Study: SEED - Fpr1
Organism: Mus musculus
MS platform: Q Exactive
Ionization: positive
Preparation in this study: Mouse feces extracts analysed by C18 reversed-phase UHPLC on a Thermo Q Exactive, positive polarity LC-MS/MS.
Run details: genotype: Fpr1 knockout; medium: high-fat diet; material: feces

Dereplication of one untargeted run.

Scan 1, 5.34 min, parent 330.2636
productMz: 71.086, int: 68, ion: C5H11+
productMz: 81.070, int: 28, ion: C6H9+
productMz: 83.086, int: 29, ion: C6H11+
productMz: 95.086, int: 21, ion: C7H11+
productMz: 97.101, int: 56, ion: C7H13+
productMz: 99.081, int: 79, ion: C6H11O+
productMz: 125.096, int: 71, ion: C8H13O+
productMz: 151.112, int: 46, ion: C10H15O+
productMz: 161.132, int: 24, ion: C12H17+
productMz: 163.112, int: 20, ion: C11H15O+
productMz: 179.143, int: 32, ion: C12H19O+
productMz: 189.112, int: 98, ion: C9H17O4+
productMz: 277.216, int: 100, ion: C18H29O2+ loss of 2 H2O + NH3
productMz: 295.226, int: 25, ion: C18H31O3+ loss of H2O + NH3
What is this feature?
Ion formula C18H36NO4+; adduct and structure open. Class: Fatty Acyls. Confidence 1.00.

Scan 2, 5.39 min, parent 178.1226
productMz: 58.066, int: 18, ion: C3H8N+
productMz: 59.073, int: 1
productMz: 88.022, int: 4
productMz: 91.054, int: 14, ion: C7H7+ loss of C4H9NO
productMz: 118.087, int: 1
productMz: 119.049, int: 47, ion: C8H7O+ loss of C3H9N
productMz: 120.053, int: 1
productMz: 121.101, int: 1
productMz: 128.951, int: 5
productMz: 132.959, int: 1
productMz: 137.964, int: 1
productMz: 146.962, int: 3
productMz: 155.975, int: 8
productMz: 178.123, int: 100, ion: C11H16NO+ (precursor)
What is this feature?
Ion formula C11H16NO+; adduct and structure open. Confidence 1.00.
Possible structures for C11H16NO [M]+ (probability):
  0.34 (3-formylphenyl)methyl-trimethylazanium, C[N+](C)(C)Cc1cccc(C=O)c1
  0.27 (2-formylphenyl)methyl-trimethylazanium, C[N+](C)(C)Cc1ccccc1C=O
  0.16 trimethyl(phenacyl)azanium, C[N+](C)(C)CC(=O)c1ccccc1
  0.04 (4-formylphenyl)methyl-trimethylazanium, C[N+](C)(C)Cc1ccc(C=O)cc1
  0.19 not listed

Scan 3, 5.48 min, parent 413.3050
productMz: 81.070, int: 16, ion: C6H9+
productMz: 93.070, int: 6, ion: C7H9+
productMz: 95.086, int: 23, ion: C7H11+
productMz: 109.101, int: 16, ion: C8H13+
productMz: 135.081, int: 57, ion: C9H11O+
productMz: 135.118, int: 11
productMz: 157.101, int: 19, ion: C12H13+
productMz: 159.117, int: 18, ion: C12H15+
productMz: 161.096, int: 24, ion: C11H13O+
productMz: 175.112, int: 100, ion: C12H15O+
productMz: 189.128, int: 47, ion: C13H17O+
productMz: 252.188, int: 21, ion: C19H24+•
productMz: 253.195, int: 6, ion: C19H25+
productMz: 395.295, int: 43, ion: C27H39O2+ loss of H2O
What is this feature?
Ion formula C27H41O3+; adduct and structure open. Class: Steroids and steroid derivatives. May be an in-source fragment. Confidence 1.00.

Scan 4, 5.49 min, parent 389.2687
productMz: 145.101, int: 23, ion: C11H13+
productMz: 147.117, int: 63, ion: C11H15+
productMz: 159.117, int: 8, ion: C12H15+
productMz: 161.133, int: 8, ion: C12H17+
productMz: 165.128, int: 9, ion: C11H17O+
productMz: 199.148, int: 10, ion: C15H19+
productMz: 213.164, int: 10, ion: C16H21+
productMz: 307.241, int: 16, ion: C23H31+ loss of CH6O4
productMz: 325.252, int: 100, ion: C23H33O+ loss of CH2O2 + H2O
productMz: 326.256, int: 14
productMz: 335.237, int: 14, ion: C24H31O+ loss of 3 H2O
productMz: 353.248, int: 24, ion: C24H33O2+ loss of 2 H2O
productMz: 371.258, int: 49, ion: C24H35O3+ loss of H2O
productMz: 372.262, int: 8
Which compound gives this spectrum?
Ion formula C24H37O4+; adduct and structure open. Class: Steroids and steroid derivatives. Confidence 1.00.

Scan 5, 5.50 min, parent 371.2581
productMz: 133.101, int: 10, ion: C10H13+
productMz: 145.101, int: 38, ion: C11H13+
productMz: 147.117, int: 96, ion: C11H15+
productMz: 161.133, int: 13, ion: C12H17+
productMz: 165.128, int: 13, ion: C11H17O+
productMz: 199.148, int: 14, ion: C15H19+
productMz: 211.148, int: 12, ion: C16H19+
productMz: 213.164, int: 11, ion: C16H21+
productMz: 307.241, int: 15, ion: C23H31+ loss of CH2O2 + H2O
productMz: 325.252, int: 100, ion: C23H33O+ loss of CH2O2
productMz: 326.255, int: 13
productMz: 335.237, int: 13, ion: C24H31O+ loss of 2 H2O
productMz: 353.248, int: 20, ion: C24H33O2+ loss of H2O
productMz: 371.259, int: 34, ion: C24H35O3+ (precursor)
What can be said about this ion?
Ion formula C24H35O3+; adduct and structure open. Confidence 1.00.
